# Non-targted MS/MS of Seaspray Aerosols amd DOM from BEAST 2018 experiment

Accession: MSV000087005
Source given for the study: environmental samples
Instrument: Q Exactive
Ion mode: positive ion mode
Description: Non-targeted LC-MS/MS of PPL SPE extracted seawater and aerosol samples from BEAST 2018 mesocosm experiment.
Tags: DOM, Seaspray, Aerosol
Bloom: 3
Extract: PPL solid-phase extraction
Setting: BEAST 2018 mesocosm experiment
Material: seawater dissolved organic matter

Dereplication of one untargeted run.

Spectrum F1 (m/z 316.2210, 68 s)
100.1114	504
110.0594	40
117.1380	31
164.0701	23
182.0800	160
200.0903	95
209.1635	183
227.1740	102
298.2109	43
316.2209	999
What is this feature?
Ion formula probably C15H30N3O4+. (p = 0.73).
Assigned peaks: 316.2209 = precursor; 298.2109 = C15H28N3O3+ loss of H2O; 227.1740 = C12H23N2O2+ loss of C3H7NO2; 209.1635 = C12H21N2O+; 200.0903 = C9H14NO4+; 164.0701 = C9H10NO2+; 117.1380 = C6H17N2+; 110.0594 = C6H8NO+; 100.1114 = C6H14N+

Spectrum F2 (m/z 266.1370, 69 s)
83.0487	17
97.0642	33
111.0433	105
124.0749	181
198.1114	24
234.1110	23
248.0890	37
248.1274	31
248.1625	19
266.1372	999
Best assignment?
Composition C14H20NO4+; not identified further. (p = 0.99).
Assigned peaks: 266.1372 = precursor; 248.1274 = C14H18NO3+ loss of H2O; 234.1110 = C13H16NO3+ loss of CH4O; 198.1114 = C10H16NO3+ loss of C4H4O; 124.0749 = C7H10NO+; 111.0433 = C6H7O2+; 97.0642 = C6H9O+; 83.0487 = C5H7O+

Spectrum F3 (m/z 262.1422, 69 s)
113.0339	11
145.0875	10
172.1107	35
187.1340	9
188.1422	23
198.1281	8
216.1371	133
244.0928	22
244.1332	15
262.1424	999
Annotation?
Composition C15H20NO3+; not identified further. (p = 1.00).
Assigned peaks: 262.1424 = precursor; 216.1371 = C14H18NO+ loss of CH2O2; 188.1422 = C13H18N+ loss of C2H2O3; 172.1107 = C12H14N+ loss of C3H6O3
